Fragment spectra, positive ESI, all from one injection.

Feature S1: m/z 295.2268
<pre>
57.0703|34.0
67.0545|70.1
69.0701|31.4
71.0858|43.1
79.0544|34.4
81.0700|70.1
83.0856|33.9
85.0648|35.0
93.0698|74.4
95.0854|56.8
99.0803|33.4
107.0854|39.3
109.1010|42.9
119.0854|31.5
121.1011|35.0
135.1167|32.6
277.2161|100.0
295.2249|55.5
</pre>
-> The ion is C18H31O3+. RT 297 s.
Peak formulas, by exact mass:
57.0703 = C4H9+
67.0545 = C5H7+
69.0701 = C5H9+
71.0858 = C5H11+
79.0544 = C6H7+
81.0700 = C6H9+
83.0856 = C6H11+
85.0648 = C5H9O+
93.0698 = C7H9+
95.0854 = C7H11+
99.0803 = C6H11O+ (loss of C12H20O2)
107.0854 = C8H11+ (loss of C10H20O3)
109.1010 = C8H13+ (loss of C10H18O3)
119.0854 = C9H11+ (loss of C9H20O3)
277.2161 = C18H29O2+ (loss of H2O)
295.2249 = C18H31O3+ (precursor)

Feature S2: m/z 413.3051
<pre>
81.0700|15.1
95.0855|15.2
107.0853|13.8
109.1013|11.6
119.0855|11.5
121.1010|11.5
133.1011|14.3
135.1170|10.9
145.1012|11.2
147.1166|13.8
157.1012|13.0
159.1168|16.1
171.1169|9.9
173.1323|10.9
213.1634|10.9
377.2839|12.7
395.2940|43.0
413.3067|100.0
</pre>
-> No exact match. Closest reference: 9-acetyl-17-hydroxy-10,14-dimethyl-20-oxahexacyclo[11.9.0.0<2,10>.0<4,9>.0<14, 19>.0<19,21>]docosane, CC(=O)C12CCCCC1CC1C3CC4OC45CC(O)CCC5(C)C3CCC12C ([M+H-H2O]+ 369.2788), shifted by +44.0262 (+C2H4O). Ion formula C27H41O3+. The link is tentative. RT 310 s.
Peak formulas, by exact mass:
81.0700 = C6H9+
95.0855 = C7H11+
107.0853 = C8H11+
109.1013 = C8H13+
119.0855 = C9H11+
133.1011 = C10H13+
145.1012 = C11H13+
147.1166 = C11H15+
157.1012 = C12H13+
159.1168 = C12H15+
171.1169 = C13H15+
173.1323 = C13H17+
213.1634 = C16H21+
377.2839 = C27H37O+ (loss of 2 H2O)
395.2940 = C27H39O2+ (loss of H2O)
413.3067 = C27H41O3+ (precursor)

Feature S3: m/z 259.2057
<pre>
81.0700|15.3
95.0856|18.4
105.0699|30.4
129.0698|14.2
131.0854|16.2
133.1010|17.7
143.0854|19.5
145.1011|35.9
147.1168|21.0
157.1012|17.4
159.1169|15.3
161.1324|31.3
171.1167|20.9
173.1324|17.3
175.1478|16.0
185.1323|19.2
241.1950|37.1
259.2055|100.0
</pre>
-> The ion is C18H27O+. Likely class: Fatty Acyls. RT 307 s.
Peak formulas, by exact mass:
81.0700 = C6H9+ (loss of C12H18O)
95.0856 = C7H11+ (loss of C11H16O)
105.0699 = C8H9+ (loss of C10H18O)
129.0698 = C10H9+ (loss of C8H18O)
131.0854 = C10H11+ (loss of C8H16O)
133.1010 = C10H13+ (loss of C8H14O)
143.0854 = C11H11+ (loss of C7H16O)
145.1011 = C11H13+ (loss of C7H14O)
147.1168 = C11H15+ (loss of C7H12O)
157.1012 = C12H13+ (loss of C6H14O)
159.1169 = C12H15+ (loss of C6H12O)
161.1324 = C12H17+ (loss of C6H10O)
171.1167 = C13H15+ (loss of C5H12O)
173.1324 = C13H17+ (loss of C5H10O)
175.1478 = C13H19+ (loss of C5H8O)
185.1323 = C14H17+ (loss of C4H10O)
241.1950 = C18H25+ (loss of H2O)
259.2055 = C18H27O+ (precursor)

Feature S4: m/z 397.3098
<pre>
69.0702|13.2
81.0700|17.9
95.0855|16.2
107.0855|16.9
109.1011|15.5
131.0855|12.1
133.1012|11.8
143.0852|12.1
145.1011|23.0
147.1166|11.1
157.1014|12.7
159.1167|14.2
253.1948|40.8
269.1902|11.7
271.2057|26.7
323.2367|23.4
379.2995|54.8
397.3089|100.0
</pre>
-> The ion is C27H41O2+. Likely class: Steroids and steroid derivatives. RT 305 s.
Peak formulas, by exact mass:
69.0702 = C5H9+
81.0700 = C6H9+
95.0855 = C7H11+
107.0855 = C8H11+
109.1011 = C8H13+
131.0855 = C10H11+
133.1012 = C10H13+
143.0852 = C11H11+
145.1011 = C11H13+
147.1166 = C11H15+
157.1014 = C12H13+
159.1167 = C12H15+
253.1948 = C19H25+ (loss of C8H16O2)
269.1902 = C19H25O+ (loss of C8H16O)
271.2057 = C19H27O+ (loss of C8H14O)
323.2367 = C23H31O+ (loss of C4H10O)
379.2995 = C27H39O+ (loss of H2O)
397.3089 = C27H41O2+ (precursor)

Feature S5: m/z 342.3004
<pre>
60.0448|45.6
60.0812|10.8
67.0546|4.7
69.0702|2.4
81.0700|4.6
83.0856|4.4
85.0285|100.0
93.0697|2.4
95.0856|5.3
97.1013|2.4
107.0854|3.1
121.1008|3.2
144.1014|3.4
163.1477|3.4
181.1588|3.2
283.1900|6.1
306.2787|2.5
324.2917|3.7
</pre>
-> The ion is C20H40NO3+. RT 301 s.
Peak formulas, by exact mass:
60.0448 = C2H6NO+
60.0812 = C3H10N+
67.0546 = C5H7+
81.0700 = C6H9+
83.0856 = C6H11+
85.0285 = C4H5O2+
95.0856 = C7H11+

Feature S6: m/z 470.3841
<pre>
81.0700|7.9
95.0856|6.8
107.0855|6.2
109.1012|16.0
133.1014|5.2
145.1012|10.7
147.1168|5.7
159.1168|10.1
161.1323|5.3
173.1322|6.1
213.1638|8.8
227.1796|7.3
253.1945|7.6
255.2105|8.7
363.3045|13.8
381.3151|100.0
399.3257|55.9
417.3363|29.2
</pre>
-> The ion is C27H52NO5+. Likely class: Steroids and steroid derivatives. RT 305 s.
Peak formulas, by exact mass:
81.0700 = C6H9+
95.0856 = C7H11+
107.0855 = C8H11+
109.1012 = C8H13+
133.1014 = C10H13+
145.1012 = C11H13+
147.1168 = C11H15+
159.1168 = C12H15+
161.1323 = C12H17+
173.1322 = C13H17+
213.1638 = C16H21+
227.1796 = C17H23+
253.1945 = C19H25+
255.2105 = C19H27+
381.3151 = C27H41O+ (loss of H11NO4)
399.3257 = C27H43O2+ (loss of H9NO3)
417.3363 = C27H45O3+ (loss of 2 H2O + NH3)

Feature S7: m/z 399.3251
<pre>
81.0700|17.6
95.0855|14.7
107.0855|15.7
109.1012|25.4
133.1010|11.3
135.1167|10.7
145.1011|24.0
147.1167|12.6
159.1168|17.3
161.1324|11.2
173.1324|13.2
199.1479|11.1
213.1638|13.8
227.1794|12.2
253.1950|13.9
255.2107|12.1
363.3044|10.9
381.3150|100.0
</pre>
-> The ion is C27H43O2+. Likely class: Steroids and steroid derivatives. RT 305 s.
Peak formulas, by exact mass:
81.0700 = C6H9+
95.0855 = C7H11+
107.0855 = C8H11+
109.1012 = C8H13+
133.1010 = C10H13+
145.1011 = C11H13+
147.1167 = C11H15+
159.1168 = C12H15+
161.1324 = C12H17+
173.1324 = C13H17+
199.1479 = C15H19+
213.1638 = C16H21+ (loss of C11H22O2)
227.1794 = C17H23+ (loss of C10H20O2)
253.1950 = C19H25+ (loss of C8H18O2)
255.2107 = C19H27+ (loss of C8H16O2)
363.3044 = C27H39+ (loss of 2 H2O)
381.3150 = C27H41O+ (loss of H2O)

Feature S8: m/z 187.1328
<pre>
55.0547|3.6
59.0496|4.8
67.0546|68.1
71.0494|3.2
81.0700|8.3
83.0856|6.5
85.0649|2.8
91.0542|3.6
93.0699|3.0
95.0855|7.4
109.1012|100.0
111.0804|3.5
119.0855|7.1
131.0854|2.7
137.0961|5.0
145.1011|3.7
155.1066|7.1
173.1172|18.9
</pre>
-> Ion C10H19O3+, likely [M+H]+ of C10H18O3; structure open. RT 308 s.
Peak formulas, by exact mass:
59.0496 = C3H7O+ (loss of C7H12O2)
67.0546 = C5H7+ (loss of C5H12O3)
81.0700 = C6H9+ (loss of C4H10O3)
83.0856 = C6H11+ (loss of C4H8O3)
95.0855 = C7H11+ (loss of C3H8O3)
109.1012 = C8H13+ (loss of C2H6O3)
119.0855 = C9H11+ (loss of CH8O3)
137.0961 = C9H13O+ (loss of CH6O2)
155.1066 = C9H15O2+ (loss of CH4O)
173.1172 = C9H17O3+ (loss of CH2)
Candidates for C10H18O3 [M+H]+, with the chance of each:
Methyl 9-oxononanoate, COC(=O)CCCCCCCC=O (18%)
something else (82%)

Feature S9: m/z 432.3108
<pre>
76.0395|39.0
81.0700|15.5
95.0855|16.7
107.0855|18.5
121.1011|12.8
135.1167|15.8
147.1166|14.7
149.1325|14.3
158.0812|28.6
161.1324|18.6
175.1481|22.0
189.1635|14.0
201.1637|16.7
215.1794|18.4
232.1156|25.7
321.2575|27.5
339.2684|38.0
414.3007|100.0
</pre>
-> Glycoursodeoxycholic acid, C26H43NO5, [M+H-H2O]+, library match (level 2). SMILES OC1CC2CC(O)CCC2(C)C2CCC3(C)C(C(C)CCC(=O)NCC(=O)O)CCC3C12. Compound class: Steroids and steroid derivatives. RT 304 s.
Peak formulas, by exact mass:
76.0395 = C2H6NO2+
81.0700 = C6H9+
95.0855 = C7H11+
107.0855 = C8H11+
147.1166 = C11H15+
149.1325 = C11H17+
158.0812 = C7H12NO3+
161.1324 = C12H17+
175.1481 = C13H19+
189.1635 = C14H21+
201.1637 = C15H21+
215.1794 = C16H23+
321.2575 = C24H33+ (loss of C2H9NO4)
339.2684 = C24H35O+ (loss of C2H7NO3)
414.3007 = C26H40NO3+ (loss of H2O)

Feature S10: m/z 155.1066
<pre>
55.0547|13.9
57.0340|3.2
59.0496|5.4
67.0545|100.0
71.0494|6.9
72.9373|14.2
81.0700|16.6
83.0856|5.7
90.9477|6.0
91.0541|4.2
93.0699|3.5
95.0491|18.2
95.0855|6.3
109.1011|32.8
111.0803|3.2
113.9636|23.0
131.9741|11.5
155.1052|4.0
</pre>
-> The ion is C9H15O2+. RT 309 s.
Peak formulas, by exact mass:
55.0547 = C4H7+ (loss of C5H8O2)
59.0496 = C3H7O+ (loss of C6H8O)
67.0545 = C5H7+ (loss of C4H8O2)
71.0494 = C4H7O+ (loss of C5H8O)
81.0700 = C6H9+ (loss of C3H6O2)
83.0856 = C6H11+ (loss of C3H4O2)
91.0541 = C7H7+ (loss of C2H8O2)
95.0491 = C6H7O+ (loss of C3H8O)
95.0855 = C7H11+ (loss of C2H4O2)
109.1011 = C8H13+ (loss of CH2O2)
155.1052 = C9H15O2+ (precursor)

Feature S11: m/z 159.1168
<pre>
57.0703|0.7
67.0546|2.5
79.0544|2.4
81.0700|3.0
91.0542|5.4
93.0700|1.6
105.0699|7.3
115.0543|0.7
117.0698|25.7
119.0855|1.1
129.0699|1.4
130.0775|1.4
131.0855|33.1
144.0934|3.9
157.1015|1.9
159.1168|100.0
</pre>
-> The ion is C12H15+. Possibly formed in the source. RT 310 s.
Peak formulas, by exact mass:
67.0546 = C5H7+ (loss of C7H8)
79.0544 = C6H7+ (loss of C6H8)
81.0700 = C6H9+ (loss of C6H6)
91.0542 = C7H7+ (loss of C5H8)
93.0700 = C7H9+ (loss of C5H6)
105.0699 = C8H9+ (loss of C4H6)
117.0698 = C9H9+ (loss of C3H6)
129.0699 = C10H9+ (loss of C2H6)
131.0855 = C10H11+ (loss of C2H4)
144.0934 = C11H12+•
159.1168 = C12H15+ (precursor)

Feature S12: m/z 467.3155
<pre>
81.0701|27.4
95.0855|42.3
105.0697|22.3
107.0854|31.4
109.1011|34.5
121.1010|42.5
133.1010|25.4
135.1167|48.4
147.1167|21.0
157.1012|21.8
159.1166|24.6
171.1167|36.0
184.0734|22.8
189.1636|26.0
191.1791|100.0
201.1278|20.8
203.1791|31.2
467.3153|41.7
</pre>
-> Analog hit: enoxolone | CC1(C(=O)O)CCC2(C)CCC3(C)C(=CC(=O)C4C5(C)CCC(O)C(C)(C)C5CCC43C)C2C1 | [M+H-H2O]+ | delta +13.9793 | +O -H2. Ion formula C30H43O4+. Treat the relationship as a lead only. RT 299 s.
Peak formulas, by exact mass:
81.0701 = C6H9+
95.0855 = C7H11+
105.0697 = C8H9+
107.0854 = C8H11+
109.1011 = C8H13+
133.1010 = C10H13+
147.1167 = C11H15+
157.1012 = C12H13+
159.1166 = C12H15+
171.1167 = C13H15+
189.1636 = C14H21+
201.1278 = C14H17O+
467.3153 = C30H43O4+ (precursor)

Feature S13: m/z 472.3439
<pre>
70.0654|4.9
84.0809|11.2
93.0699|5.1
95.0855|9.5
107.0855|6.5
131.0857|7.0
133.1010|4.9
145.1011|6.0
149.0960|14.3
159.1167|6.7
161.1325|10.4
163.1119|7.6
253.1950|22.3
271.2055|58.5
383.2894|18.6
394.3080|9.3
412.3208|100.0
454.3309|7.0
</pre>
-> The ion is C29H46NO4+. Likely class: Steroids and steroid derivatives. RT 306 s.
Peak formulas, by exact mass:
70.0654 = C4H8N+
84.0809 = C5H10N+
93.0699 = C7H9+
95.0855 = C7H11+
107.0855 = C8H11+
131.0857 = C10H11+
133.1010 = C10H13+
145.1011 = C11H13+
149.0960 = C10H13O+
159.1167 = C12H15+
161.1325 = C12H17+
163.1119 = C11H15O+
253.1950 = C19H25+
271.2055 = C19H27O+
412.3208 = C27H42NO2+ (loss of C2H4O2)
454.3309 = C29H44NO3+ (loss of H2O)

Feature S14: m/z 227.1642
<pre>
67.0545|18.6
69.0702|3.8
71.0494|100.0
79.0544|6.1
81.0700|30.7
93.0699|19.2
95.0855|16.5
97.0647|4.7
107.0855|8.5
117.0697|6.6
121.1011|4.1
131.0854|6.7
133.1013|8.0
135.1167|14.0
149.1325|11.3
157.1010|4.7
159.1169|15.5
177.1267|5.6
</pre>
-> The ion is C13H23O3+. Likely class: Fatty Acyls. RT 299 s.
Peak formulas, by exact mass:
67.0545 = C5H7+ (loss of C8H16O3)
71.0494 = C4H7O+ (loss of C9H16O2)
79.0544 = C6H7+ (loss of C7H16O3)
81.0700 = C6H9+ (loss of C7H14O3)
93.0699 = C7H9+ (loss of C6H14O3)
95.0855 = C7H11+ (loss of C6H12O3)
97.0647 = C6H9O+ (loss of C7H14O2)
107.0855 = C8H11+ (loss of C5H12O3)
117.0697 = C9H9+ (loss of C4H14O3)
131.0854 = C10H11+ (loss of C3H12O3)
133.1013 = C10H13+ (loss of C3H10O3)
149.1325 = C11H17+ (loss of C2H6O3)
157.1010 = C12H13+ (loss of CH10O3)
159.1169 = C12H15+ (loss of CH8O3)
177.1267 = C12H17O+ (loss of CH6O2)

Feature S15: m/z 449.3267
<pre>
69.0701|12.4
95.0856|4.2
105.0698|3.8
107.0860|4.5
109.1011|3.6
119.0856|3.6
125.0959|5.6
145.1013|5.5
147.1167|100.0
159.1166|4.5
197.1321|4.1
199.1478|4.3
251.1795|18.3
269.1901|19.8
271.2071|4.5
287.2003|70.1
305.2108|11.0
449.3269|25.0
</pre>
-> The ion is C27H45O5+. RT 309 s.
Peak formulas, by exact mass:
69.0701 = C5H9+
95.0856 = C7H11+
107.0860 = C8H11+
125.0959 = C8H13O+
145.1013 = C11H13+
147.1167 = C11H15+
159.1166 = C12H15+
197.1321 = C15H17+
199.1478 = C15H19+
287.2003 = C19H27O2+ (loss of C8H18O3)
305.2108 = C19H29O3+ (loss of C8H16O2)
449.3269 = C27H45O5+ (precursor)

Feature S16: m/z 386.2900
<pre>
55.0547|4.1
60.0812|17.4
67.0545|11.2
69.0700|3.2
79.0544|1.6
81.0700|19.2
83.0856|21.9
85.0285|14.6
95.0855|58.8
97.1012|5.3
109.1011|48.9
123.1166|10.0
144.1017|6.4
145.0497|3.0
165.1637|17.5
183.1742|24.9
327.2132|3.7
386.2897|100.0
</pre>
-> The ion is C21H40NO5+. RT 311 s.
Peak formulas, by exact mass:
55.0547 = C4H7+
60.0812 = C3H10N+
67.0545 = C5H7+
69.0700 = C5H9+
81.0700 = C6H9+
83.0856 = C6H11+
85.0285 = C4H5O2+
95.0855 = C7H11+
97.1012 = C7H13+
109.1011 = C8H13+
123.1166 = C9H15+
144.1017 = C7H14NO2+
145.0497 = C6H9O4+
165.1637 = C12H21+
183.1742 = C12H23O+
386.2897 = C21H40NO5+ (precursor)

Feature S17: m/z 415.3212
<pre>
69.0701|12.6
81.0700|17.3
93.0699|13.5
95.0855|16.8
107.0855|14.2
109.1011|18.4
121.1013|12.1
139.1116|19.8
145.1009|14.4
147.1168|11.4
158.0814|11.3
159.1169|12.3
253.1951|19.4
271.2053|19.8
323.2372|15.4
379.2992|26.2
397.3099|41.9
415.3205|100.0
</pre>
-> The ion is C27H43O3+. Likely class: Steroids and steroid derivatives. RT 306 s.
Peak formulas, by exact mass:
69.0701 = C5H9+
81.0700 = C6H9+
93.0699 = C7H9+
95.0855 = C7H11+
107.0855 = C8H11+
109.1011 = C8H13+
139.1116 = C9H15O+
145.1009 = C11H13+
147.1168 = C11H15+
159.1169 = C12H15+
253.1951 = C19H25+ (loss of C8H18O3)
271.2053 = C19H27O+ (loss of C8H16O2)
379.2992 = C27H39O+ (loss of 2 H2O)
397.3099 = C27H41O2+ (loss of H2O)
415.3205 = C27H43O3+ (precursor)

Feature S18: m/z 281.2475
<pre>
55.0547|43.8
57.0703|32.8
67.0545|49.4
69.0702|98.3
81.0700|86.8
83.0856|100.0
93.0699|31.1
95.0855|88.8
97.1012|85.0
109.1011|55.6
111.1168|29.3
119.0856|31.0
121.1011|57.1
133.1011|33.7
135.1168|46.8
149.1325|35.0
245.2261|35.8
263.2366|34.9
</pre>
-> The ion is C18H33O2+. Likely class: Fatty Acyls. RT 311 s.
Peak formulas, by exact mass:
55.0547 = C4H7+
57.0703 = C4H9+
67.0545 = C5H7+
69.0702 = C5H9+
81.0700 = C6H9+
83.0856 = C6H11+ (loss of C12H22O2)
93.0699 = C7H9+ (loss of C11H24O2)
95.0855 = C7H11+ (loss of C11H22O2)
97.1012 = C7H13+ (loss of C11H20O2)
109.1011 = C8H13+ (loss of C10H20O2)
111.1168 = C8H15+ (loss of C10H18O2)
119.0856 = C9H11+ (loss of C9H22O2)
133.1011 = C10H13+ (loss of C8H20O2)
149.1325 = C11H17+ (loss of C7H16O2)
245.2261 = C18H29+ (loss of 2 H2O)
263.2366 = C18H31O+ (loss of H2O)

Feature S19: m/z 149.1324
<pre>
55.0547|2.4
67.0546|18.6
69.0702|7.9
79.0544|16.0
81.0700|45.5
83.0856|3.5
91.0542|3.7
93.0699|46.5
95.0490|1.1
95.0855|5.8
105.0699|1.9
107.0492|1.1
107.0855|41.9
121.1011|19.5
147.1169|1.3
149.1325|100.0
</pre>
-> The ion is C11H17+. RT 308 s.
Peak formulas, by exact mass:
55.0547 = C4H7+ (loss of C7H10)
67.0546 = C5H7+ (loss of C6H10)
69.0702 = C5H9+ (loss of C6H8)
79.0544 = C6H7+ (loss of C5H10)
81.0700 = C6H9+ (loss of C5H8)
83.0856 = C6H11+ (loss of C5H6)
91.0542 = C7H7+ (loss of C4H10)
93.0699 = C7H9+ (loss of C4H8)
95.0855 = C7H11+ (loss of C4H6)
105.0699 = C8H9+ (loss of C3H8)
107.0855 = C8H11+ (loss of C3H6)
149.1325 = C11H17+ (precursor)

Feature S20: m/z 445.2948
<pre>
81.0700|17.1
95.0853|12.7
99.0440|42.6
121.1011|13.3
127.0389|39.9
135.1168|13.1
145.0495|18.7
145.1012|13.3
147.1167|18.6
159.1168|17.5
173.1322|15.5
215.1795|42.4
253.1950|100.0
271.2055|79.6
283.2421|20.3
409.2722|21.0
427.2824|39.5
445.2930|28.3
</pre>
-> The ion is C27H41O5+. Likely class: Steroids and steroid derivatives. RT 308 s.
Peak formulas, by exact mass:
81.0700 = C6H9+
95.0853 = C7H11+
99.0440 = C5H7O2+
127.0389 = C6H7O3+
145.0495 = C6H9O4+
145.1012 = C11H13+
147.1167 = C11H15+
159.1168 = C12H15+
173.1322 = C13H17+
215.1795 = C16H23+
253.1950 = C19H25+ (loss of C8H16O5)
271.2055 = C19H27O+ (loss of C8H14O4)
283.2421 = C21H31+ (loss of C6H10O5)
445.2930 = C27H41O5+ (precursor)

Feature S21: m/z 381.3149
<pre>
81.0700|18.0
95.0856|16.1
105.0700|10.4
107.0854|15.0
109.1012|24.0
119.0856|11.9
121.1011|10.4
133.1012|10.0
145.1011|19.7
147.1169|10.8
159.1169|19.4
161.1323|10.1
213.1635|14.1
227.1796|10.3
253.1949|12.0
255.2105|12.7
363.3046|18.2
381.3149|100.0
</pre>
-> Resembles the [M+H-H2O]+ spectrum of 24-oxocholesterol (LMST01010133) (CC(C)C(=O)CCC(C)C1CCC2C3CC=C4CC(O)CCC4(C)C3CCC12C, m/z 383.3308); the precursor differs by -H2. That gives C27H41O+. Treat the relationship as a lead only. RT 303 s.
Peak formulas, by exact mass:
81.0700 = C6H9+
95.0856 = C7H11+
105.0700 = C8H9+
107.0854 = C8H11+
109.1012 = C8H13+
119.0856 = C9H11+
133.1012 = C10H13+
145.1011 = C11H13+
147.1169 = C11H15+
159.1169 = C12H15+
161.1323 = C12H17+
213.1635 = C16H21+ (loss of C11H20O)
227.1796 = C17H23+ (loss of C10H18O)
253.1949 = C19H25+ (loss of C8H16O)
255.2105 = C19H27+ (loss of C8H14O)
363.3046 = C27H39+ (loss of H2O)
381.3149 = C27H41O+ (precursor)

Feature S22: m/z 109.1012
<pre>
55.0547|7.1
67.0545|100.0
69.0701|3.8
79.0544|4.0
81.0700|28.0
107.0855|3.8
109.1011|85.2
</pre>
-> The ion is C8H13+. RT 307 s.
Peak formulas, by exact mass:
55.0547 = C4H7+ (loss of C4H6)
67.0545 = C5H7+ (loss of C3H6)
79.0544 = C6H7+ (loss of C2H6)
81.0700 = C6H9+ (loss of C2H4)
109.1011 = C8H13+ (precursor)

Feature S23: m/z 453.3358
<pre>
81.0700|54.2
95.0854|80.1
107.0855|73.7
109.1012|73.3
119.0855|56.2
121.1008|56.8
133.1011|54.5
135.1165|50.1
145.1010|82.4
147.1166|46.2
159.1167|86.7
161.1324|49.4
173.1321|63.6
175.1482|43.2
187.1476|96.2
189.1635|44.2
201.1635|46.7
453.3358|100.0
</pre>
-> The ion is C30H45O3+. Likely class: Prenol lipids. RT 296 s.
Peak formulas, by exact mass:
81.0700 = C6H9+
95.0854 = C7H11+
107.0855 = C8H11+
109.1012 = C8H13+
119.0855 = C9H11+
133.1011 = C10H13+
145.1010 = C11H13+
147.1166 = C11H15+
159.1167 = C12H15+
161.1324 = C12H17+
173.1321 = C13H17+
175.1482 = C13H19+
187.1476 = C14H19+
189.1635 = C14H21+
201.1635 = C15H21+
453.3358 = C30H45O3+ (precursor)

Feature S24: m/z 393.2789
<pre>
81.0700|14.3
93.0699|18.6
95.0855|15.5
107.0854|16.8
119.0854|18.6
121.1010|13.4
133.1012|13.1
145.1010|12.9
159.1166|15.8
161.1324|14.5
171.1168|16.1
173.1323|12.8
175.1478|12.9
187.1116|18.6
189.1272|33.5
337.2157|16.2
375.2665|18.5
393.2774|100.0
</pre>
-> Tentative composition C27H37O2+. RT 302 s.
Peak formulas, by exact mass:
81.0700 = C6H9+
93.0699 = C7H9+
95.0855 = C7H11+
107.0854 = C8H11+
119.0854 = C9H11+
133.1012 = C10H13+
145.1010 = C11H13+
159.1166 = C12H15+
161.1324 = C12H17+
171.1168 = C13H15+
173.1323 = C13H17+
175.1478 = C13H19+
187.1116 = C13H15O+
189.1272 = C13H17O+
337.2157 = C23H29O2+ (loss of C4H8)
393.2774 = C27H37O2+ (precursor)

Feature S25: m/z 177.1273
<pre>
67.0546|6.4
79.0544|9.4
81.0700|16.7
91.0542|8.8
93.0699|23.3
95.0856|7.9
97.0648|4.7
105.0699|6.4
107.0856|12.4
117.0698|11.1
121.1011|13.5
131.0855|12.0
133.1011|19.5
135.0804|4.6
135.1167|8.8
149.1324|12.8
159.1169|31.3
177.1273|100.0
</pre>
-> The ion is C12H17O+. RT 309 s.
Peak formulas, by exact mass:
67.0546 = C5H7+ (loss of C7H10O)
79.0544 = C6H7+ (loss of C6H10O)
81.0700 = C6H9+ (loss of C6H8O)
91.0542 = C7H7+ (loss of C5H10O)
93.0699 = C7H9+ (loss of C5H8O)
95.0856 = C7H11+ (loss of C5H6O)
97.0648 = C6H9O+ (loss of C6H8)
105.0699 = C8H9+ (loss of C4H8O)
107.0856 = C8H11+ (loss of C4H6O)
117.0698 = C9H9+ (loss of C3H8O)
131.0855 = C10H11+ (loss of C2H6O)
133.1011 = C10H13+ (loss of C2H4O)
135.0804 = C9H11O+ (loss of C3H6)
149.1324 = C11H17+ (loss of CO)
159.1169 = C12H15+ (loss of H2O)
177.1273 = C12H17O+ (precursor)

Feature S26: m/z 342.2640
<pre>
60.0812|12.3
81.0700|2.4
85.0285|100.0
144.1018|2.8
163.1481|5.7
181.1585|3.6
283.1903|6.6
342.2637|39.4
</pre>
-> acylcarnitine; CAR 12:1; C19H35NO4; [M+H]+. RT 310 s.
Peak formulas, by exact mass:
60.0812 = C3H10N+
85.0285 = C4H5O2+
163.1481 = C12H19+ (loss of C7H17NO4)
283.1903 = C16H27O4+ (loss of C3H9N)
342.2637 = C19H36NO4+ (precursor)

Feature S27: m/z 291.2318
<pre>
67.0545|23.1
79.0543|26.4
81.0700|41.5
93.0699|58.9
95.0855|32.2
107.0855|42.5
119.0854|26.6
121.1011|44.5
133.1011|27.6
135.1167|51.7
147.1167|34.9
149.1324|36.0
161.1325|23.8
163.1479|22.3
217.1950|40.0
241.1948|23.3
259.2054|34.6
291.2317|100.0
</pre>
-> The ion is C19H31O2+. Likely class: Fatty Acyls. RT 306 s.
Peak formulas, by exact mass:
67.0545 = C5H7+
79.0543 = C6H7+
81.0700 = C6H9+
93.0699 = C7H9+ (loss of C12H22O2)
95.0855 = C7H11+ (loss of C12H20O2)
107.0855 = C8H11+ (loss of C11H20O2)
119.0854 = C9H11+ (loss of C10H20O2)
133.1011 = C10H13+ (loss of C9H18O2)
147.1167 = C11H15+ (loss of C8H16O2)
149.1324 = C11H17+ (loss of C8H14O2)
161.1325 = C12H17+ (loss of C7H14O2)
163.1479 = C12H19+ (loss of C7H12O2)
217.1950 = C16H25+ (loss of C3H6O2)
241.1948 = C18H25+ (loss of CH6O2)
259.2054 = C18H27O+ (loss of CH4O)
291.2317 = C19H31O2+ (precursor)

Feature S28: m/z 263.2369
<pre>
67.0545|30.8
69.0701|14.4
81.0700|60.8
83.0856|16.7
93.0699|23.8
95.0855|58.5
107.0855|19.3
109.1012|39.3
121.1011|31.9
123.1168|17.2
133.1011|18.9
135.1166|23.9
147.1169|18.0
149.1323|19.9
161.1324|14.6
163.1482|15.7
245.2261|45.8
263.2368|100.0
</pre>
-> The ion is C18H31O+. Likely class: Fatty Acyls. RT 311 s.
Peak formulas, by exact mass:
67.0545 = C5H7+ (loss of C13H24O)
69.0701 = C5H9+ (loss of C13H22O)
81.0700 = C6H9+ (loss of C12H22O)
83.0856 = C6H11+ (loss of C12H20O)
93.0699 = C7H9+ (loss of C11H22O)
95.0855 = C7H11+ (loss of C11H20O)
107.0855 = C8H11+ (loss of C10H20O)
109.1012 = C8H13+ (loss of C10H18O)
123.1168 = C9H15+ (loss of C9H16O)
133.1011 = C10H13+ (loss of C8H18O)
147.1169 = C11H15+ (loss of C7H16O)
149.1323 = C11H17+ (loss of C7H14O)
161.1324 = C12H17+ (loss of C6H14O)
163.1482 = C12H19+ (loss of C6H12O)
245.2261 = C18H29+ (loss of H2O)
263.2368 = C18H31O+ (precursor)

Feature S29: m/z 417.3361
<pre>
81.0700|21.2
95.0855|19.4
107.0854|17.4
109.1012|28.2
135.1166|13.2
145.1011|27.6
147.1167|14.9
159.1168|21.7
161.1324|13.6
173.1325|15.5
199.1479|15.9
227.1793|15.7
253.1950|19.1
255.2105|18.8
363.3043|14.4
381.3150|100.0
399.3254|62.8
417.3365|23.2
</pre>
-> The ion is C27H45O3+. Likely class: Steroids and steroid derivatives. RT 305 s.
Peak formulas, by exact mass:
81.0700 = C6H9+
95.0855 = C7H11+
107.0854 = C8H11+
109.1012 = C8H13+
145.1011 = C11H13+
147.1167 = C11H15+
159.1168 = C12H15+
161.1324 = C12H17+
173.1325 = C13H17+
199.1479 = C15H19+
227.1793 = C17H23+ (loss of C10H22O3)
255.2105 = C19H27+ (loss of C8H18O3)
363.3043 = C27H39+ (loss of 3 H2O)
381.3150 = C27H41O+ (loss of 2 H2O)
399.3254 = C27H43O2+ (loss of H2O)
417.3365 = C27H45O3+ (precursor)

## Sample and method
Source given for the study: environmental samples
MS platform: Q Exactive
Preparation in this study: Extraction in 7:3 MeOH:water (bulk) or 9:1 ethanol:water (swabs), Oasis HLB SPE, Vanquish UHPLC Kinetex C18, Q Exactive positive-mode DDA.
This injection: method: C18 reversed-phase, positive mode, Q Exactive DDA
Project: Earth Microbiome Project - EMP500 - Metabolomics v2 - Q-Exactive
